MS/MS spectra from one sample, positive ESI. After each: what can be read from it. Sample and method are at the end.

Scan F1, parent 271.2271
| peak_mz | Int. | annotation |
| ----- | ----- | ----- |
| 271.227 | 100 | C16H31O3+ (precursor) |
| 225.222 | 63 | C15H29O+ |
| 253.217 | 45 | C16H29O2+ |
| 217.196 | 44 | C16H25+ |
| 235.205 | 41 | C16H27O+ |
| 113.095 | 40 | C7H13O+ |
| 207.210 | 21 | C15H27+ |
| 151.148 | 18 | C11H19+ |
| 109.102 | 17 | C8H13+ |
| 151.112 | 16 |  |
| 95.085 | 13 | C7H11+ |
| 226.224 | 13 |  |
| 135.116 | 13 | C10H15+ |
| 179.143 | 12 |  |
| 111.116 | 11 | C8H15+ |
| 141.126 | 10 |  |
| 165.127 | 10 |  |
| 254.220 | 9 |  |
| 139.111 | 9 | C9H15O+ |
| 147.116 | 9 | C11H15+ |
| 193.158 | 9 | C13H21O+ |
| 153.129 | 9 |  |
| 175.149 | 9 | C13H19+ |
| 218.200 | 9 |  |
| 161.134 | 7 |  |
| 169.122 | 7 | C10H17O2+ |
| 133.104 | 7 |  |
| 137.132 | 7 | C10H17+ |
Ion C16H31O3+, likely [M+H]+ of C16H30O3; structure open. Confidence 0.91. Retention time: 336 s.
Structure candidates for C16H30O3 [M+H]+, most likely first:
10-keto palmitic acid, CCCCCCC(=O)CCCCCCCCC(=O)O 0.27
none of these 0.73

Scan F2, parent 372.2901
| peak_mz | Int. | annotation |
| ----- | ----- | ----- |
| 372.290 | 100 | C24H38NO2+ (precursor) |
| 105.070 | 81 | C8H9+ |
| 122.097 | 32 | C8H12N+ |
| 258.185 | 28 | C17H24NO+ |
| 274.180 | 22 | C17H24NO2+ |
| 260.200 | 18 | C17H26NO+ |
| 106.073 | 8 |  |
| 276.194 | 8 | C17H26NO2+ |
| 148.075 | 7 | C9H10NO+ |
| 120.082 | 7 | C8H10N+ |
| 218.190 | 6 | C15H24N+ |
| 259.184 | 5 |  |
| 216.176 | 5 | C15H22N+ |
| 103.056 | 5 |  |
| 109.100 | 4 | C8H13+ |
| 251.198 | 4 |  |
| 354.278 | 3 | C24H36NO+ |
| 123.101 | 3 |  |
Ion formula C24H38NO2+; adduct and structure open. Confidence 1.00. Retention time: 384 s.

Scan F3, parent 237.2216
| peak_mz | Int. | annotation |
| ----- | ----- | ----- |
| 237.221 | 100 | C16H29O+ (precursor) |
| 219.210 | 43 | C16H27+ |
| 135.117 | 19 | C10H15+ |
| 109.100 | 15 |  |
| 121.101 | 13 | C9H13+ |
| 149.132 | 12 | C11H17+ |
| 123.115 | 10 |  |
| 107.085 | 8 | C8H11+ |
| 111.080 | 7 | C7H11O+ |
| 97.064 | 6 | C6H9O+ |
| 163.152 | 6 |  |
| 141.125 | 5 |  |
| 111.116 | 5 | C8H15+ |
| 139.109 | 5 |  |
| 137.132 | 5 | C10H17+ |
| 151.151 | 4 |  |
| 110.102 | 4 |  |
| 95.086 | 4 | C7H11+ |
| 139.148 | 4 | C10H19+ |
Ion formula C16H29O+; adduct and structure open. Confidence 1.00. Retention time: 467 s.

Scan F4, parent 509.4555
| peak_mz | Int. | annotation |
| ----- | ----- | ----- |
| 237.221 | 100 | C16H29O+ |
| 255.232 | 43 | C16H31O2+ |
| 219.210 | 27 | C16H27+ |
| 473.434 | 17 | C32H57O2+ |
| 238.225 | 13 |  |
| 491.443 | 12 |  |
| 163.147 | 11 | C12H19+ |
| 474.438 | 8 |  |
| 135.117 | 8 |  |
| 107.085 | 7 |  |
| 149.132 | 7 | C11H17+ |
| 167.142 | 6 | C11H19O+ |
| 256.235 | 6 |  |
| 121.101 | 5 |  |
| 139.112 | 5 |  |
| 109.100 | 5 |  |
| 111.080 | 5 |  |
| 220.216 | 4 |  |
| 153.127 | 4 | C10H17O+ |
| 157.123 | 4 |  |
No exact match. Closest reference: FA 16:1 ester of 3-hydroxydecanoic acid ([M+H]+ 425.3625), shifted by +84.0939 (+C6H12). 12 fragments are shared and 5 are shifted. Likely C32H60O4, observed as [M+H]+. Treat the relationship as a lead only. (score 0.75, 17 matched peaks). Retention time: 469 s.

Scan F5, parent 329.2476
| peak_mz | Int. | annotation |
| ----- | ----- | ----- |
| 329.247 | 100 | C22H33O2+ (precursor) |
| 131.085 | 15 | C10H11+ |
| 133.100 | 13 | C10H13+ |
| 105.070 | 12 | C8H9+ |
| 145.100 | 12 | C11H13+ |
| 173.132 | 10 | C13H17+ |
| 143.085 | 9 | C11H11+ |
| 119.086 | 9 | C9H11+ |
| 159.117 | 9 | C12H15+ |
| 187.147 | 9 | C14H19+ |
| 311.236 | 9 | C22H31O+ |
| 147.116 | 9 | C11H15+ |
| 163.149 | 8 |  |
| 121.101 | 7 | C9H13+ |
| 117.069 | 7 |  |
| 215.180 | 7 | C16H23+ |
| 207.137 | 6 | C13H19O2+ |
| 109.101 | 6 | C8H13+ |
| 161.133 | 6 | C12H17+ |
| 135.117 | 6 | C10H15+ |
| 193.124 | 6 |  |
| 175.148 | 5 | C13H19+ |
| 201.162 | 5 |  |
| 185.131 | 5 | C14H17+ |
| 107.084 | 5 |  |
| 259.166 | 5 |  |
| 157.100 | 5 |  |
| 233.153 | 5 | C15H21O2+ |
Level 3: C22H32O2 | [M+H]+ | FA 22:6 or isomer. The chain is known only by its carbons and double bonds. Class: fatty acid. Retention time: 473 s.

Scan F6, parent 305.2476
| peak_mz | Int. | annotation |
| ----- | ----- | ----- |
| 305.248 | 100 | C20H33O2+ (precursor) |
| 287.236 | 18 | C20H31O+ |
| 147.117 | 16 | C11H15+ |
| 221.153 | 15 | C14H21O2+ |
| 119.085 | 11 | C9H11+ |
| 121.101 | 11 | C9H13+ |
| 133.100 | 11 | C10H13+ |
| 107.084 | 10 | C8H11+ |
| 207.138 | 10 | C13H19O2+ |
| 105.070 | 10 | C8H9+ |
| 259.205 | 9 | C18H27O+ |
| 117.069 | 8 |  |
| 269.225 | 8 | C20H29+ |
| 135.117 | 8 | C10H15+ |
| 149.095 | 8 | C10H13O+ |
| 95.085 | 7 | C7H11+ |
| 177.164 | 7 | C13H21+ |
| 161.133 | 7 | C12H17+ |
| 193.122 | 6 | C12H17O2+ |
| 175.148 | 6 | C13H19+ |
| 288.241 | 6 |  |
| 179.107 | 6 | C11H15O2+ |
| 109.102 | 6 | C8H13+ |
| 245.227 | 6 | C18H29+ |
| 135.082 | 6 |  |
| 149.133 | 5 | C11H17+ |
| 235.170 | 5 | C15H23O2+ |
| 145.100 | 5 |  |
[M+H]+ of C20H32O2. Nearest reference: FA 20:4; the fit is partial. Compound class: fatty acid. Retention time: 480 s.

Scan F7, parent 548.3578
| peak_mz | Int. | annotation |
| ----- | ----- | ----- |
| 149.059 | 100 | C9H9O2+ |
| 548.358 | 29 | C31H50NO7+ (precursor) |
| 105.032 | 28 | C7H5O+ |
| 150.062 | 16 |  |
| 278.221 | 7 |  |
| 151.063 | 6 |  |
| 545.406 | 5 |  |
| 221.009 | 5 |  |
| 546.337 | 5 |  |
Ion C31H50NO7+, likely [M+NH4]+ of C31H46O7; structure open. Class: Benzene and substituted derivatives. Confidence 0.97. Retention time: 494 s.
Structure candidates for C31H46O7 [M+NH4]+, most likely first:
CC(C)(C)CC(C)(C)c1ccc(OCCOCCOCCOCCOCCOC(=O)c2ccccc2)cc1 (in silico) 0.16
CCCCCCCCc1ccc(OCCOCCOCCOCCOCCOC(=O)c2ccccc2)cc1 0.14
none of these 0.70

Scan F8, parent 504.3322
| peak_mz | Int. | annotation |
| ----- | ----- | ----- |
| 149.059 | 100 | C9H9O2+ |
| 504.331 | 16 | C29H46NO6+ (precursor) |
| 375.178 | 14 | C21H27O6+ |
| 105.033 | 14 | C7H5O+ |
| 150.062 | 10 |  |
| 502.354 | 4 |  |
Ion formula C29H46NO6+; adduct and structure open. Confidence 0.97. Retention time: 500 s.

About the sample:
Organism or sample type: Cyanobacteria
Instrument: maXis
Title: Cyanobacteria Plate 32 33 34
Tags: cyanobacterial extracts
